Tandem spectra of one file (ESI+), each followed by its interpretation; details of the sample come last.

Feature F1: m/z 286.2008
60.0812:10[C3H10N+] 85.0285:100[C4H5O2+] 97.1011:5[C7H13+ loss of C8H15NO4] 125.0961:2 144.1018:3 227.1278:12[C12H19O4+ loss of C3H9N] 286.2007:41[precursor]
Interpretation: Ion formula C15H28NO4+; adduct and structure open. Class: Fatty Acyls. (p = 1.00). It comes off at 3.5 min.

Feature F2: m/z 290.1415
67.0545:13[C5H7+] 69.0702:3[C5H9+] 76.0217:6[C2H6NS+] 81.0700:10[C6H9+] 83.0492:3[C5H7O+] 91.0542:8[C7H7+ loss of C6H17NO4S] 93.0698:5[C7H9+ loss of C6H15NO4S] 105.0005:6[C3H5O2S+ loss of C10H19NO2] 105.0699:10[C8H9+ loss of C5H15NO4S] 107.0855:25[C8H11+ loss of C5H13NO4S] 109.1012:100[C8H13+ loss of C5H11NO4S] 110.1045:3 122.0270:86[C3H8NO2S+ loss of C10H16O2] 123.1167:7[C9H15+ loss of C4H9NO4S] 133.1011:55 151.1117:29[C10H15O+ loss of C3H9NO3S] 169.1222:10 290.1414:5[precursor]
Interpretation: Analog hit: 3-hydroxydecanoyl cysteine | CCCCCCCC(O)CC(=O)NC(CS)C(=O)O | [M+H]+ | delta -2.0157 | -H2. Ion C13H24NO4S+, neutral C13H23NO4S. The scaffold is a hypothesis. It comes off at 3.5 min.

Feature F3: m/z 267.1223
55.0183:18[C3H3O+] 86.0964:10 101.0233:42[C4H5O3+ loss of C10H14O2] 107.0855:11[C8H11+ loss of C6H8O5] 149.0961:89[C10H13O+ loss of C4H6O4] 153.0546:20[C8H9O3+ loss of C6H10O2] 163.1117:13[C11H15O+ loss of C3H4O4] 165.0546:90[C9H9O3+ loss of C5H10O2] 185.0961:12[C13H13O+ loss of CH6O4] 189.0909:37[C12H13O2+ loss of C2H6O3] 193.0494:14[C10H9O4+ loss of C4H10O] 203.1065:91[C13H15O2+ loss of CH2O2 + H2O] 207.1015:100[C12H15O3+ loss of C2H4O2] 211.0600:26[C10H11O5+ loss of C4H8] 221.1172:45[C13H17O3+ loss of CH2O2] 231.1014:46[C14H15O3+ loss of 2 H2O] 249.1118:29[C14H17O4+ loss of H2O] 267.1223:79[precursor]
Interpretation: Tentative composition C14H19O5+. (p = 0.79). It comes off at 3.6 min.

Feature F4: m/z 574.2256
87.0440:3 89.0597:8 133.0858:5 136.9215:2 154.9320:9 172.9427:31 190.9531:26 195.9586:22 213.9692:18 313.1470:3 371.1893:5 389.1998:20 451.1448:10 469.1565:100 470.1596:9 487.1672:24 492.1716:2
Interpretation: Unassigned. It comes off at 3.8 min.

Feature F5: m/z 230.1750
85.0285:4 86.0964:4 107.0854:4[C8H11+ loss of C4H13NO3] 109.1011:8[C8H13+ loss of C4H11NO3] 111.0804:7[C7H11O+ loss of C5H13NO2] 119.0854:8[C9H11+ loss of C3H13NO3] 121.1011:28[C9H13+ loss of C3H11NO3] 135.1167:6[C10H15+ loss of C2H9NO3] 137.0960:38[C9H13O+ loss of C3H11NO2] 149.1324:23[C11H17+ loss of CH7NO3] 153.1273:4[C10H17O+ loss of C2H7NO2] 159.1168:4 162.1125:4 167.1428:3[C11H19O+ loss of CH5NO2] 177.1273:38[C12H17O+ loss of 2 H2O + NH3] 195.1378:100[C12H19O2+ loss of H2O + NH3] 196.1412:6 213.1482:11[C12H21O3+ loss of NH3]
Interpretation: Level 3: related to the [M+NH4]+ ion of 2-((1S)-1-Hydroxypentyl)-4-methoxy-2,3-dihydropyran-6-one, CCCCC(O)C1CC(OC)=CC(=O)O1, with +CH2 -O (-1.9793 Da). Formula C12H20O3, [M+NH4]+. Treat the relationship as a lead only. It comes off at 3.9 min.

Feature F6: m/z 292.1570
67.0546:4[C5H7+] 69.0702:33[C5H9+] 79.0544:5[C6H7+] 81.0700:12[C6H9+] 83.0856:10[C6H11+] 93.0699:13[C7H9+ loss of C6H17NO4S] 95.0855:14[C7H11+ loss of C6H15NO4S] 97.0648:17[C6H9O+ loss of C7H17NO3S] 107.0855:17[C8H11+ loss of C5H15NO4S] 109.1011:7[C8H13+ loss of C5H13NO4S] 111.0804:6[C7H11O+ loss of C6H15NO3S] 111.1168:8[C8H15+ loss of C5H11NO4S] 135.1168:67[C10H15+ loss of C3H11NO4S] 143.0889:23[C8H15S+ loss of C5H11NO4] 153.1274:100[C10H17O+ loss of C3H9NO3S] 171.1380:25[C10H19O2+ loss of C3H7NO2S] 275.1307:42[C13H23O4S+ loss of NH3] 292.1572:8[precursor]
Interpretation: Ion formula C13H26NO4S+; adduct and structure open. Class: Carboxylic acids and derivatives. (p = 0.99). It comes off at 3.9 min.

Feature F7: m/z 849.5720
79.0544:21[C6H7+] 81.0336:31[C5H5O+] 81.0699:11[C6H9+] 83.0492:18[C5H7O+] 91.0542:12[C7H7+] 93.0699:14[C7H9+] 95.0491:14[C6H7O+] 95.0855:12[C7H11+] 105.0699:14[C8H9+] 131.0855:15[C10H11+] 145.1012:10[C11H13+] 157.1012:12[C12H13+] 159.1169:10[C12H15+] 335.2365:19[C24H31O+] 353.2477:100[C24H33O2+] 354.2510:10 371.2582:88[C24H35O3+] 389.2688:23[C24H37O4+]
Interpretation: Ion formula C48H81O12+; adduct and structure open. (p = 1.00). It comes off at 4.0 min.
Possible structures for C24H40O6 [2M+H]+ (probability): CC(CCC(=O)O)C1CCC2C3C(O)C(O)C4CC(O)CCC4(C)C3CC(O)C12C, p=30%; 1beta-Hydroxycholic acid, CC(CCC(=O)O)C1CCC2C3C(O)CC4CC(O)CC(O)C4(C)C3CC(O)C12C, p=7%; 2b-Hydroxycholate, CC(CCC(=O)O)C1CCC2C3C(O)CC4CC(O)C(O)CC4(C)C3CC(O)C12C, p=6%; CC(CCC(=O)O)C1CCC2C3C(O)CC4(O)CC(O)CCC4(C)C3CC(O)C12C, p=4%; other, p=53%

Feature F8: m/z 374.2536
60.0812:25[C3H10N+] 81.0700:5[C6H9+] 83.0856:4 85.0284:100[C4H5O2+] 93.0698:4 95.0854:3 107.0855:3 135.1168:3 144.1018:6[C7H14NO2+] 149.1324:22[C11H17+] 159.1167:5[C12H15+] 167.1430:17[C11H19O+] 213.1482:5[C12H21O3+ loss of C7H15NO3] 231.1590:46[C12H23O4+ loss of C7H13NO2] 269.1740:6[C15H25O4+ loss of C4H11NO2] 297.1686:6[C16H25O5+ loss of C3H11NO] 315.1797:8[C16H27O6+ loss of C3H9N] 374.2536:93[precursor]
Interpretation: [M+H]+ of CAR 12:1;O2, C19H35NO6 (rule-based lipid annotation). It comes off at 4.1 min.

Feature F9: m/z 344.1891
67.0545:31[C5H7+] 71.0494:25[C4H7O+] 81.0700:39[C6H9+] 89.0597:21 93.0699:31[C7H9+] 95.0855:46[C7H11+] 99.0440:22[C5H7O2+] 107.0855:34[C8H11+] 109.1012:45[C8H13+] 121.1011:51[C9H13+] 122.0270:64[C3H8NO2S+] 123.1167:19[C9H15+] 149.0961:30[C10H13O+ loss of C7H17NO3S] 163.1481:48[C12H19+ loss of C5H11NO4S] 187.1480:47[C14H19+ loss of C3H11NO4S] 205.1586:42[C14H21O+ loss of C3H9NO3S] 223.1693:100[C14H23O2+ loss of C3H7NO2S] 344.1883:43[precursor]
Interpretation: Ion C17H30NO4S+, likely [M+H]+ of C17H29NO4S; structure open. (p = 0.85). It comes off at 4.1 min.

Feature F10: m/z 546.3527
87.0441:3 89.0597:6 95.0603:3 110.0712:66[C5H8N3+] 133.0858:3 156.0768:100[C6H10N3O2+] 157.0808:3 319.2413:3 337.2520:5[C24H33O+] 492.3219:9[C30H42N3O3+ loss of 3 H2O] 510.3321:9[C30H44N3O4+ loss of 2 H2O] 528.3429:7[C30H46N3O5+ loss of H2O] 546.3533:39[precursor]
Interpretation: Ion C30H48N3O6+, likely [M+H]+ of C30H47N3O6; structure open. (p = 0.98). It comes off at 4.2 min.
Possible structures for C30H47N3O6 [M+H]+ (probability): His-CA, CC(CCC(=O)NC(Cc1cnc[nH]1)C(=O)O)C1CCC2C3C(O)CC4CC(O)CCC4(C)C3CC(O)C12C, p=14%; His-bMCA, CC(CCC(=O)NC(Cc1cnc[nH]1)C(=O)O)C1CCC2C3C(O)C(O)C4CC(O)CCC4(C)C3CCC12C (in silico), p=8%; other, p=78%

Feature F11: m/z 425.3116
57.0340:8[C3H5O+] 59.0496:100[C3H7O+] 95.0855:2 115.0753:3[C6H11O2+] 117.0910:31[C6H13O2+] 145.1010:2 159.1168:3 175.1329:8[C9H19O3+] 335.2366:4 353.2476:13 371.2581:6
Interpretation: Level 3: C21H44O8 | [M+H]+ | PPG (7) or isomer | CC(O)COC(C)COC(C)COC(C)COC(C)COC(C)COC(C)CO. It comes off at 4.2 min.

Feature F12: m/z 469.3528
59.0496:42[C3H7O+] 69.0702:69[C5H9+] 81.0701:34[C6H9+] 89.0597:33 95.0855:29[C7H11+] 97.0648:31[C6H9O+] 107.0855:29[C8H11+] 109.1012:31[C8H13+] 115.0753:100[C6H11O2+] 145.1013:27[C11H13+] 162.1124:34 253.1950:80[C19H25+] 255.2105:100[C19H27+] 258.1006:27 271.2053:66 283.2413:27 379.2996:65[C27H39O+ loss of H10O5] 397.3106:36[C27H41O2+ loss of H8O4]
Interpretation: Ion C27H49O6+, likely [M+H]+ of C27H48O6; structure open. (p = 0.95). It comes off at 4.2 min.

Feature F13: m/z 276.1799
57.0339:5[C3H5O+] 69.0701:3 81.0700:32[C6H9+ loss of C7H17NO5] 83.0493:3 83.0857:3 87.0441:7[C4H7O2+ loss of C9H19NO3] 93.0699:6[C7H9+ loss of C6H17NO5] 95.0855:12[C7H11+ loss of C6H15NO5] 97.0647:3 121.1011:22[C9H13+ loss of C4H13NO5] 139.1117:100[C9H15O+ loss of C4H11NO4] 140.1150:4 157.1221:3 162.0526:2 199.1327:29[C11H19O3+ loss of C2H7NO2] 234.1185:2 234.9515:11 243.1237:4
Interpretation: Ion C13H26NO5+, likely [M+NH4]+ of C13H22O5; structure open. (p = 0.98). It comes off at 4.2 min.
Possible structures for C13H22O5 [M+NH4]+ (probability): (6-acetyloxy-3,4,5-trimethyloxan-2-yl)methyl acetate, CC(=O)OCC1OC(OC(C)=O)C(C)C(C)C1C, p=7%; (5-acetyloxy-3,4,6-trimethyloxan-2-yl)methyl acetate, CC(=O)OCC1OC(C)C(OC(C)=O)C(C)C1C, p=3%; other, p=90%

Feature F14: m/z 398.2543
60.0812:28[C3H10N+] 79.0544:8[C6H7+] 81.0700:15[C6H9+] 85.0285:100[C4H5O2+] 93.0698:12[C7H9+] 95.0855:18[C7H11+] 107.0855:10[C8H11+] 109.1012:13[C8H13+] 121.0647:24[C8H9O+] 121.1012:8[C9H13+] 135.0804:30[C9H11O+] 144.1019:9[C7H14NO2+] 159.1169:13[C12H15+] 173.1325:14[C13H17+] 183.1167:9[C14H15+] 201.1273:17[C14H17O+ loss of C7H19NO5] 219.1379:16[C14H19O2+ loss of C7H17NO4] 398.2532:90[precursor]
Interpretation: Fragments are those of a acylcarnitine. Mass fits CAR 14:3;O2, C21H35NO6, as [M+H]+. It comes off at 4.2 min.

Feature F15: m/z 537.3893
73.0286:27[C3H5O2+] 80.0545:13 84.0809:83[C5H10N+] 87.0441:20[C4H7O2+] 89.0597:100 102.0675:14 129.1021:39[C6H13N2O+] 130.0862:45[C6H12NO2+] 133.0859:49 147.1127:32[C6H15N2O2+] 177.1121:17 209.1325:10[C16H17+] 319.2420:13 337.2522:18 483.3581:23[C30H47N2O3+ loss of 3 H2O] 501.3687:14[C30H49N2O4+ loss of 2 H2O] 519.3796:11[C30H51N2O5+ loss of H2O] 537.3895:85[precursor]
Interpretation: [M+H]+ of C30H52N2O6: Lys-CA, CC(CCC(=O)NC(CCCCN)C(=O)O)C1CCC2C3C(O)CC4CC(O)CCC4(C)C3CC(O)C12C, or an isomer much like it. (p = 0.90). It comes off at 4.2 min.
Possible structures for C30H52N2O6 [M+H]+ (probability): Lys-CA, CC(CCC(=O)NC(CCCCN)C(=O)O)C1CCC2C3C(O)CC4CC(O)CCC4(C)C3CC(O)C12C, p=21%; other, p=79%

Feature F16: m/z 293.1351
57.0339:11[C3H5O+] 59.0496:4[C3H7O+] 81.0700:6[C6H9+] 93.0699:7[C7H9+] 95.0855:16[C7H11+ loss of C7H11NaO5] 109.1011:7[C8H13+ loss of C6H9NaO5] 119.0853:4[C9H11+ loss of C5H11NaO5] 133.1013:4 137.0962:8[C9H13O+ loss of C5H9NaO4] 151.1118:7[C10H15O+ loss of C4H7NaO4] 155.1069:6[C9H15O2+ loss of C5H7NaO3] 214.1114:5 223.1163:9 232.1211:11 233.1148:38[C12H18NaO3+ loss of C2H4O2] 241.1267:21 250.1320:14 293.1358:100[precursor]
Interpretation: Ion C14H22NaO5+, likely [M+Na]+ of C14H22O5; structure open. (p = 0.95). It comes off at 4.3 min.

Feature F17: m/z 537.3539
73.0286:23 81.0700:19[C6H9+] 84.0444:18[C4H6NO+] 85.0284:23 87.0441:28 89.0597:86 95.0854:22[C7H11+] 107.0854:18[C8H11+] 129.0656:61[C5H9N2O2+] 130.0498:72[C5H8NO3+] 133.0858:46 133.1008:19 147.0763:100[C5H11N2O3+] 209.1327:22[C16H17+] 319.2413:39 337.2520:95 483.3216:71[C29H43N2O4+ loss of 3 H2O] 501.3339:20[C29H45N2O5+ loss of 2 H2O]
Interpretation: Level 3: C29H48N2O7 | [M+H]+ | Gln-CA or isomer | CC(CCC(=O)NC(CCC(N)=O)C(=O)O)C1CCC2C3C(O)CC4CC(O)CCC4(C)C3CC(O)C12C The spectrum does not separate it from Gln-aMCA (CC(CCC(=O)NC(CCC(N)=O)C(=O)O)C1CCC2C3C(O)C(O)C4CC(O)CCC4(C)C3CCC12C). It comes off at 4.3 min.

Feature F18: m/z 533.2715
81.0700:6[C6H9+] 87.0440:6[C4H7O2+] 89.0597:18[C4H9O2+] 107.0853:5[C8H11+] 109.1010:4[C8H13+] 113.0596:6[C6H9O2+] 128.0703:4 133.0859:8 142.9385:45 162.9998:4[C6H4NaO4+] 199.0212:10[C6H8NaO6+] 217.0321:4 357.2400:100[C21H34NaO3+ loss of C6H8O6] 358.2429:9 381.3155:7 399.3250:4 413.2660:7[C24H38NaO4+ loss of C3H4O5] 533.2719:87[precursor]
Interpretation: Ion C27H42NaO9+, likely [M+Na]+ of C27H42O9; structure open. (p = 0.90). It comes off at 4.3 min.

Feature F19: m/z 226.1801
55.0547:12[C4H7+ loss of C9H17NO2] 57.0703:11[C4H9+ loss of C9H15NO2] 67.0545:12[C5H7+ loss of C8H17NO2] 69.0701:17[C5H9+ loss of C8H15NO2] 81.0700:36[C6H9+ loss of C7H15NO2] 83.0856:33[C6H11+ loss of C7H13NO2] 93.0698:19[C7H9+ loss of C6H15NO2] 95.0855:28[C7H11+ loss of C6H13NO2] 97.1011:17[C7H13+ loss of C6H11NO2] 107.0855:28[C8H11+ loss of C5H13NO2] 109.1011:11[C8H13+ loss of C5H11NO2] 111.0804:12[C7H11O+ loss of C6H13NO] 121.1012:28[C9H13+ loss of C4H11NO2] 163.1480:37[C12H19+ loss of CH5NO2] 180.1746:75[C12H22N+ loss of CH2O2] 181.1584:13[C12H21O+ loss of CH3NO] 184.9692:36 226.1801:100[precursor]
Interpretation: Ion formula C13H24NO2+; adduct and structure open. (p = 1.00). It comes off at 4.4 min.

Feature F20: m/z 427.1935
79.0544:10[C6H7+] 81.0700:14[C6H9+] 83.0104:7[C2H4NaO2+] 83.0492:53[C5H7O+] 91.0542:12[C7H7+] 93.0699:13[C7H9+] 95.0855:9[C7H11+] 105.0698:19[C8H9+] 107.0855:9[C8H11+] 109.0648:6[C7H9O+] 119.0855:22[C9H11+] 121.1011:29[C9H13+] 147.1168:26[C11H15+] 165.1274:33[C11H17O+] 247.1303:7[C13H20NaO3+ loss of C6H12O6] 307.1508:20[C15H24NaO5+ loss of C4H8O4] 367.1726:53[C17H28NaO7+ loss of C2H4O2] 427.1927:100[precursor]
Interpretation: Ion C19H32NaO9+, likely [M+Na]+ of C19H32O9; structure open. Class: Carboxylic acids and derivatives. (p = 0.97). It comes off at 4.4 min.

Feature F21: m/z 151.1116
67.0545:24[C5H7+ loss of C5H8O] 69.0701:78[C5H9+ loss of C5H6O] 71.0494:22[C4H7O+ loss of C6H8] 79.0543:42[C6H7+ loss of C4H8O] 81.0700:49[C6H9+ loss of C4H6O] 88.0231:28 91.0541:29[C7H7+ loss of C3H8O] 93.0698:100[C7H9+ loss of C3H6O] 95.0491:46[C6H7O+ loss of C4H8] 100.0242:49 105.0032:20 105.0698:33[C8H9+ loss of C2H6O] 107.0854:65[C8H11+ loss of C2H4O] 109.0648:29[C7H9O+ loss of C3H6] 109.1011:44[C8H13+ loss of C2H2O] 128.0191:96 133.1011:33 151.1117:100[precursor]
Interpretation: Ion formula C10H15O+; adduct and structure open. (p = 1.00). It comes off at 4.4 min.

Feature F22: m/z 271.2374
57.0703:6[C4H9+] 72.0446:4 86.0964:37[C5H12N+ loss of C10H19NO2] 109.1011:2 127.1117:3 128.1069:43[C7H14NO+ loss of C8H17NO] 145.1335:100[C7H17N2O+ loss of C8H14O] 146.1372:3 151.1117:3 212.2008:7[C13H26NO+ loss of C2H5NO] 229.2273:6[C13H29N2O+ loss of C2H2O] 271.2375:31[precursor]
Interpretation: Ion C15H31N2O2+, likely [M+H]+ of C15H30N2O2; structure open. (p = 0.99). It comes off at 4.4 min.
Possible structures for C15H30N2O2 [M+H]+ (probability): CCCCCCCC(=O)NCCCCCNC(C)=O (in silico), p=22%; other, p=78%

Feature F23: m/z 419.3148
81.0700:34 85.0648:19 93.0698:21 95.0854:25[C7H11+] 107.0855:24[C8H11+] 109.1011:20[C8H13+] 119.0854:20[C9H11+] 133.1011:18 135.1167:20[C10H15+] 145.0859:35 145.1011:35[C11H13+] 147.1167:21[C11H15+] 159.1168:30[C12H15+] 171.1167:17[C13H15+] 213.1636:24[C16H21+] 227.1794:23[C17H23+ loss of C9H20O4] 253.1947:53 401.3048:100[C26H41O3+ loss of H2O]
Interpretation: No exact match. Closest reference: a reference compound, CC(CCC(O)CCO)C1CCC2C3C(O)CC4CC(O)CCC4(C)C3CC(O)C12C ([M+H-2H2O]+ 403.3207), shifted by +15.9949 (+O). That gives C26H43O4+. Probably an extra oxygen (hydroxylated or oxidized form); the site is not known. The link is tentative. It comes off at 4.4 min.

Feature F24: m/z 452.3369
62.0604:57[C2H8NO+] 81.0700:10[C6H9+] 107.0854:10[C8H11+] 110.0712:10 144.1018:23[C7H14NO2+] 145.1010:10[C11H13+] 159.1168:12[C12H15+] 199.1479:9[C15H19+] 209.1324:10[C16H17+] 213.1635:14[C16H21+] 227.1436:9[C16H19O+] 227.1789:10[C17H23+] 319.2416:18[C24H31+ loss of C2H15NO5] 337.2520:34[C24H33O+ loss of C2H13NO4] 355.2631:9[C24H35O2+ loss of C2H11NO3] 398.3053:100[C26H40NO2+ loss of 3 H2O] 399.3087:11 416.3159:19[C26H42NO3+ loss of 2 H2O]
Interpretation: Ion C26H46NO5+, likely [M+H]+ of C26H45NO5; structure open. (p = 0.98). It comes off at 4.4 min.

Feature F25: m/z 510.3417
74.0602:23 81.0699:8[C6H9+] 89.0596:8 102.0548:30[C4H8NO2+] 107.0853:8[C8H11+] 120.0654:100[C4H10NO3+] 159.1167:9[C12H15+] 199.1480:8[C15H19+] 202.1071:11[C9H16NO4+] 209.1323:24[C16H17+] 213.1635:13[C16H21+] 227.1432:16[C16H19O+] 227.1788:8[C17H23+] 319.2415:32 337.2519:63 338.2556:8 456.3104:63[C28H42NO4+ loss of 3 H2O] 474.3212:9[C28H44NO5+ loss of 2 H2O]
Interpretation: Neutral formula C28H47NO7 ([M+H]+); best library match Thr-CA, SMILES OC(=O)C(NC(=O)CCC(C)C1CCC2C3C(O)CC4CC(O)CCC4(C)C3CC(O)C12C)C(C)O. It comes off at 4.5 min.

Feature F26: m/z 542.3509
73.0286:27[C3H5O2+] 81.0699:23[C6H9+] 87.0441:29[C4H7O2+] 89.0597:100 95.0854:29[C7H11+] 107.0852:20[C8H11+] 109.1013:21[C8H13+] 121.1009:17[C9H13+] 122.0269:47[C3H8NO2S+] 133.0859:43 133.1008:18 155.1068:45[C9H15O2+] 159.1166:21[C12H15+] 177.1120:18 253.1948:35[C19H25+] 349.2881:31[C26H37+ loss of C3H15NO6S] 367.2983:19[C26H39O+ loss of C3H13NO5S] 488.3227:17
Interpretation: Ion C29H52NO6S+, likely [M+H]+ of C29H51NO6S; structure open. (p = 0.96). It comes off at 4.5 min.

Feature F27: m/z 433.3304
81.0699:39[C6H9+] 83.0492:37[C5H7O+] 95.0854:35[C7H11+] 105.0698:34[C8H9+] 107.0854:39[C8H11+] 119.0854:68[C9H11+] 133.1010:46 135.1167:34[C10H15+] 159.1166:66[C12H15+] 175.1116:40[C12H15O+] 177.1272:33[C12H17O+] 235.1325:100[C14H19O3+ loss of C13H26O] 236.1360:54 253.1947:100 281.2256:37 379.2996:32[C27H39O+ loss of 3 H2O] 397.3098:72[C27H41O2+ loss of 2 H2O] 415.3203:82[C27H43O3+ loss of H2O]
Interpretation: Ion C27H45O4+, likely [M+H-2H2O]+ of C27H48O6; structure open. (p = 0.74). It comes off at 4.5 min.

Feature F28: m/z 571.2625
73.0285:4[C3H5O2+] 79.0543:5[C6H7+] 81.0700:8[C6H9+] 85.0285:6[C4H5O2+] 87.0441:5[C4H7O2+] 89.0597:16[C4H9O2+] 91.0542:4[C7H7+] 93.0699:4[C7H9+] 95.0855:4[C7H11+] 105.0698:5[C8H9+] 109.0648:6[C7H9O+] 119.0857:4[C9H11+] 133.0859:9 133.1009:4 142.9384:4 171.1166:4[C13H15+] 553.2507:10[C28H38N2NaO8+ loss of H2O] 571.2599:100[precursor]
Interpretation: C28H40N2NaO9+ fits the precursor and fragments; [M+Na]+ of C28H40N2O9. Structure not assigned. It comes off at 4.5 min.

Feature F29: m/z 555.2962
73.0286:17[C3H5O2+] 80.0545:8 81.0700:8[C6H9+] 87.0441:12[C4H7O2+] 89.0597:51 95.0854:10[C7H11+] 102.0675:7 107.0856:8[C8H11+] 109.1012:9[C8H13+] 133.0858:27 145.1011:6[C11H13+] 159.1166:8[C12H15+] 177.1126:11 439.3183:24 457.3287:61[C27H46NaO4+ loss of H2O4S] 475.3392:100[C27H48NaO5+ loss of SO3] 476.3421:10 502.2986:14
Interpretation: Ion C27H48NaO8S+, likely [M+Na]+ of C27H48O8S; structure open. (p = 0.92). It comes off at 4.5 min.

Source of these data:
Sample origin: Homo sapiens
Acquired on: Q Exactive
Study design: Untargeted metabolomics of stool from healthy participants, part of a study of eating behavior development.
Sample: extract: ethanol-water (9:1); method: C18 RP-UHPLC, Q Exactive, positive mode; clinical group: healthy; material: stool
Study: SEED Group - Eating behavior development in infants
Keywords: Metabolomics
MassIVE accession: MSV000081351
